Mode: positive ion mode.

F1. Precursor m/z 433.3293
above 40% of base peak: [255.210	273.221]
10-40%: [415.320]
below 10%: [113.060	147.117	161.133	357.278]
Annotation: The ion is C27H45O4+. Elutes at 8.4 min.
Annotated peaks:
113.060 C6H9O2+
255.210 C19H27+
273.221 C19H29O+
357.278 C24H37O2+ loss of C3H8O2
415.320 C27H43O3+ loss of H2O

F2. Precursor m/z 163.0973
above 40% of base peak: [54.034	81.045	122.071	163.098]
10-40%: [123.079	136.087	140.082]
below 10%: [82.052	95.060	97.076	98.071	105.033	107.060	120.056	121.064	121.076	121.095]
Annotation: The ion is C8H11N4+. Elutes at 8.4 min.
Annotated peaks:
54.034 C3H4N+
81.045 C4H5N2+ loss of C4H6N2
95.060 C5H7N2+ loss of C3H4N2
97.076 C5H9N2+ loss of C3H2N2
98.071 C4H8N3+ loss of C4H3N
120.056 C6H6N3+ loss of C2H5N
122.071 C6H8N3+ loss of C2H3N
123.079 C6H9N3+•
136.087 C7H10N3+ loss of HCN
163.098 C8H11N4+ precursor

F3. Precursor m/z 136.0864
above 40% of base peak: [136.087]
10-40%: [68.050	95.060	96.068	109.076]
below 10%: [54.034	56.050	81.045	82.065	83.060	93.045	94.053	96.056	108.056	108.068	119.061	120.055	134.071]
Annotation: The ion is C7H10N3+. Elutes at 8.4 min.
Annotated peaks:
54.034 C3H4N+ loss of C4H6N2
56.050 C3H6N+ loss of C4H4N2
68.050 C4H6N+ loss of C3H4N2
81.045 C4H5N2+ loss of C3H5N
82.065 C5H8N+ loss of C2H2N2
83.060 C4H7N2+ loss of C3H3N
93.045 C5H5N2+ loss of C2H5N
95.060 C5H7N2+ loss of C2H3N
96.056 C4H6N3+ loss of C3H4
108.056 C5H6N3+ loss of C2H4
108.068 C6H8N2+•
109.076 C6H9N2+ loss of HCN
119.061 C7H7N2+ loss of NH3
120.055 C6H6N3+ loss of CH4
136.087 C7H10N3+ precursor

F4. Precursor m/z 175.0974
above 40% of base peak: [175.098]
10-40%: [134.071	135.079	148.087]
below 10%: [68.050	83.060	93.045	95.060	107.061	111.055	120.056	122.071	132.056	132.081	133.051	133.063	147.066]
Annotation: The ion is C9H11N4+. Elutes at 8.4 min.
Annotated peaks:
83.060 C4H7N2+ loss of C5H4N2
93.045 C5H5N2+ loss of C4H6N2
95.060 C5H7N2+ loss of C4H4N2
107.061 C6H7N2+ loss of C3H4N2
120.056 C6H6N3+ loss of C3H5N
122.071 C6H8N3+ loss of C3H3N
133.051 C6H5N4+ loss of C3H6
133.063 C7H7N3+•
134.071 C7H8N3+ loss of C2H3N
135.079 C7H9N3+•
147.066 C7H7N4+ loss of C2H4
148.087 C8H10N3+ loss of HCN
175.098 C9H11N4+ precursor

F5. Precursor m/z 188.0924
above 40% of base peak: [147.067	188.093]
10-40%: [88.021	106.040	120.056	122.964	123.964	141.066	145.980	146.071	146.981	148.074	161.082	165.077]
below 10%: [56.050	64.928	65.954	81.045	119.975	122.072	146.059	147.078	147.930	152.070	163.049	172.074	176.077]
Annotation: The ion is C9H10N5+. Elutes at 8.4 min.
Annotated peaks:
81.045 C4H5N2+
106.040 C5H4N3+ loss of C4H6N2
120.056 C6H6N3+ loss of C3H4N2
146.071 C8H8N3+ loss of CH2N2
147.067 C7H7N4+ loss of C2H3N
147.078 C8H9N3+•
148.074 C7H8N4+•
161.082 C8H9N4+ loss of HCN
188.093 C9H10N5+ precursor

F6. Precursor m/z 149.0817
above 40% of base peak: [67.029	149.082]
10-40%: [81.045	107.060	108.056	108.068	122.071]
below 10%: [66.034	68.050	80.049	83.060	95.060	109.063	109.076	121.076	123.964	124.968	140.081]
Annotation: The ion is C7H9N4+. Elutes at 8.5 min.
Annotated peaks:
66.034 C4H4N+ loss of C3H5N3
67.029 C3H3N2+ loss of C4H6N2
68.050 C4H6N+ loss of C3H3N3
80.049 C5H6N+ loss of C2H3N3
81.045 C4H5N2+ loss of C3H4N2
83.060 C4H7N2+ loss of C3H2N2
95.060 C5H7N2+ loss of C2H2N2
107.060 C6H7N2+ loss of CH2N2
108.056 C5H6N3+ loss of C2H3N
108.068 C6H8N2+•
109.076 C6H9N2+ loss of CN2
122.071 C6H8N3+ loss of HCN
149.082 C7H9N4+ precursor

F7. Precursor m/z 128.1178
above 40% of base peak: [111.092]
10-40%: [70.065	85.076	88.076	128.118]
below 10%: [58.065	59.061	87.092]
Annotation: The ion is C6H14N3+. Elutes at 8.5 min.
Annotated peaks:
59.061 C2H7N2+ loss of C4H7N
70.065 C4H8N+ loss of C2H6N2
85.076 C4H9N2+ loss of C2H5N
111.092 C6H11N2+ loss of NH3
128.118 C6H14N3+ precursor
Possible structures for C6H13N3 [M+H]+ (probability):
2-(2-methyl-4,5-dihydroimidazol-1-yl)ethanamine, CC1=NCCN1CCN, p=0.10
not listed, p=0.90

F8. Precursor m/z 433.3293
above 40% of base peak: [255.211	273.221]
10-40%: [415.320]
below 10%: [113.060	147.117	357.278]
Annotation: The ion is C27H45O4+. Elutes at 8.5 min.
Annotated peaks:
113.060 C6H9O2+
147.117 C11H15+
255.211 C19H27+
273.221 C19H29O+
357.278 C24H37O2+ loss of C3H8O2
415.320 C27H43O3+ loss of H2O

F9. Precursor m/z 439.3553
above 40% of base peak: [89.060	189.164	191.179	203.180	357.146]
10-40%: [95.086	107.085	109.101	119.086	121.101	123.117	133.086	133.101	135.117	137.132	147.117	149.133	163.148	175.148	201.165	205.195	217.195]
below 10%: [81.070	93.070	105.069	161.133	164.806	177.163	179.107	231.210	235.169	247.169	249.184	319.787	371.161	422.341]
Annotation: The ion is C30H47O2+. Elutes at 8.5 min.
Annotated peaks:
81.070 C6H9+
93.070 C7H9+
95.086 C7H11+
107.085 C8H11+
109.101 C8H13+
119.086 C9H11+
121.101 C9H13+
123.117 C9H15+
133.101 C10H13+
135.117 C10H15+
137.132 C10H17+
147.117 C11H15+
149.133 C11H17+
161.133 C12H17+
163.148 C12H19+
175.148 C13H19+
177.163 C13H21+
179.107 C11H15O2+
189.164 C14H21+
191.179 C14H23+
201.165 C15H21+
203.180 C15H23+
205.195 C15H25+
217.195 C16H25+
231.210 C17H27+
235.169 C15H23O2+
247.169 C16H23O2+
249.184 C16H25O2+
Possible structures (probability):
Oleanolic acid, CC1(C)CCC2(C(=O)O)CCC3(C)C(=CCC4C5(C)CCC(O)C(C)(C)C5CCC43C)C2C1 as [M+H-H2O]+, p=0.17
CC(C)C1=C2CCC3(C)C(CCC4C5C6OC(=O)C5(CCC6(C)C)CCC43C)C2(C)CC1 as [M+H]+, p=0.06
Ursolic acid (Malol), CC1CC(C(=O)O)C2CCC3(C)C(=CCC4C5(C)CCC(O)C(C)(C)C5CCC43C)C2C1C as [M+H-H2O]+, p=0.05
CC1(C)CCC2(C(=O)O)CCC3(C)C(=CCC4C5(C)CC=CC(C)(C)C5CCC43C)C2C1 as [M+H]+, p=0.04
Dulcioic acid, CC1C(C(=O)O)CCC2(C)CCC3(C)C(=CCC4C5(C)CCC(O)C(C)(C)C5CCC43C)C12 as [M+H-H2O]+, p=0.04
not listed, p=0.64

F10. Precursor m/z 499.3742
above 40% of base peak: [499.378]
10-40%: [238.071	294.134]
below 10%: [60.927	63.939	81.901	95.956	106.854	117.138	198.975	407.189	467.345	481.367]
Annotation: Not annotated. Elutes at 8.5 min.

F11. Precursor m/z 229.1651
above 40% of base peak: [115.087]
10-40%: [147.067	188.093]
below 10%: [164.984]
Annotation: The ion is C10H21N4O2+. Elutes at 8.5 min.
Annotated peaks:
115.087 C5H11N2O+

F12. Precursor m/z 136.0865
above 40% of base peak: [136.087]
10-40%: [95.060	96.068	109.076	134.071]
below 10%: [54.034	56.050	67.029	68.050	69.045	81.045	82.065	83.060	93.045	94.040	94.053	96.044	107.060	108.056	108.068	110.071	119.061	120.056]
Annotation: The ion is C7H10N3+. Elutes at 8.5 min.
Annotated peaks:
54.034 C3H4N+ loss of C4H6N2
56.050 C3H6N+ loss of C4H4N2
67.029 C3H3N2+ loss of C4H7N
68.050 C4H6N+ loss of C3H4N2
81.045 C4H5N2+ loss of C3H5N
83.060 C4H7N2+ loss of C3H3N
93.045 C5H5N2+ loss of C2H5N
95.060 C5H7N2+ loss of C2H3N
108.056 C5H6N3+ loss of C2H4
108.068 C6H8N2+•
109.076 C6H9N2+ loss of HCN
119.061 C7H7N2+ loss of NH3
120.056 C6H6N3+ loss of CH4
136.087 C7H10N3+ precursor

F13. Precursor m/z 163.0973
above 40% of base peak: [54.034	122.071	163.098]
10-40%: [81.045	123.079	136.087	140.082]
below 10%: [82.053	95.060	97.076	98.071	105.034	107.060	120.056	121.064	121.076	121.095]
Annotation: The ion is C8H11N4+. Elutes at 8.5 min.
Annotated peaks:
54.034 C3H4N+
81.045 C4H5N2+ loss of C4H6N2
95.060 C5H7N2+ loss of C3H4N2
97.076 C5H9N2+ loss of C3H2N2
98.071 C4H8N3+ loss of C4H3N
120.056 C6H6N3+ loss of C2H5N
122.071 C6H8N3+ loss of C2H3N
123.079 C6H9N3+•
136.087 C7H10N3+ loss of HCN
163.098 C8H11N4+ precursor

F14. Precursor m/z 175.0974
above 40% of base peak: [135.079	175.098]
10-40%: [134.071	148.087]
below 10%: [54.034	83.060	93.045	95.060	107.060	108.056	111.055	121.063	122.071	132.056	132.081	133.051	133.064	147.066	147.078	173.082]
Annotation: The ion is C9H11N4+. Elutes at 8.5 min.
Annotated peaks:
83.060 C4H7N2+ loss of C5H4N2
93.045 C5H5N2+ loss of C4H6N2
95.060 C5H7N2+ loss of C4H4N2
107.060 C6H7N2+ loss of C3H4N2
122.071 C6H8N3+ loss of C3H3N
132.056 C7H6N3+ loss of C2H5N
133.051 C6H5N4+ loss of C3H6
133.064 C7H7N3+•
134.071 C7H8N3+ loss of C2H3N
135.079 C7H9N3+•
147.066 C7H7N4+ loss of C2H4
148.087 C8H10N3+ loss of HCN
175.098 C9H11N4+ precursor

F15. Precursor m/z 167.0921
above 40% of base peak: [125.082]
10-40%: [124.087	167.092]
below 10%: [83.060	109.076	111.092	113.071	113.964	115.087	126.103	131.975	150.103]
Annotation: Ion C7H11N4O+, likely [M+H]+ of C7H10N4O; structure open. Likely class: Organonitrogen compounds. Elutes at 8.5 min.
Annotated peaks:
83.060 C4H7N2+ loss of C3H4N2O
109.076 C6H9N2+ loss of CH2N2O
113.071 C5H9N2O+ loss of C2H2N2
124.087 C6H10N3+ loss of HNCO
125.082 C5H9N4+ loss of C2H2O
167.092 C7H11N4O+ precursor
Possible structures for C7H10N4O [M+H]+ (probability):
CC(=O)Nc1nc(C)nc(C)n1 (in silico), p=0.06
CC(=O)Nc1nnc(C)c(C)n1 (in silico), p=0.05
N-[6-(methylamino)pyrimidin-4-yl]acetamide, CNc1cc(NC(C)=O)ncn1, p=0.04
not listed, p=0.85

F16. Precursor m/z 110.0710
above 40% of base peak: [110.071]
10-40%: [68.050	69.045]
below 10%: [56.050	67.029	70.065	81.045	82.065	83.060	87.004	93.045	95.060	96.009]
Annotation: The ion is C5H8N3+. Elutes at 8.5 min.
Annotated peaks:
56.050 C3H6N+ loss of C2H2N2
67.029 C3H3N2+ loss of C2H5N
68.050 C4H6N+ loss of CH2N2
69.045 C3H5N2+ loss of C2H3N
70.065 C4H8N+ loss of CN2
81.045 C4H5N2+ loss of CH3N
83.060 C4H7N2+ loss of HCN
93.045 C5H5N2+ loss of NH3
110.071 C5H8N3+ precursor

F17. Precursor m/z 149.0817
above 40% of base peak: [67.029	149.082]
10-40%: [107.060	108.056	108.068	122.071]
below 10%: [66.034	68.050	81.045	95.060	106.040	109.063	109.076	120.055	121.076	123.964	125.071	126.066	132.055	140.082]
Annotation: The ion is C7H9N4+. Elutes at 8.6 min.
Annotated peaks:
66.034 C4H4N+ loss of C3H5N3
67.029 C3H3N2+ loss of C4H6N2
81.045 C4H5N2+ loss of C3H4N2
95.060 C5H7N2+ loss of C2H2N2
107.060 C6H7N2+ loss of CH2N2
108.056 C5H6N3+ loss of C2H3N
108.068 C6H8N2+•
109.076 C6H9N2+ loss of CN2
120.055 C6H6N3+ loss of CH3N
122.071 C6H8N3+ loss of HCN
149.082 C7H9N4+ precursor

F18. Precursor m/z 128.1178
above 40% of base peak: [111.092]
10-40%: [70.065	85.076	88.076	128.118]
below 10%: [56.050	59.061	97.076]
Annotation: The ion is C6H14N3+. Elutes at 8.6 min.
Annotated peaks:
59.061 C2H7N2+ loss of C4H7N
70.065 C4H8N+ loss of C2H6N2
85.076 C4H9N2+ loss of C2H5N
111.092 C6H11N2+ loss of NH3
128.118 C6H14N3+ precursor
Possible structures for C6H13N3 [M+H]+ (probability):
2-(2-methyl-4,5-dihydroimidazol-1-yl)ethanamine, CC1=NCCN1CCN, p=0.10
not listed, p=0.90

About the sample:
Organism: Ovis aries
Acquired on: Q Exactive
Extract: 50% methanol
Method: LC-MS/MS, Q Exactive, DDA
Material: feces
Study: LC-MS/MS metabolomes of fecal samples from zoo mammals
Tags: Feces
MassIVE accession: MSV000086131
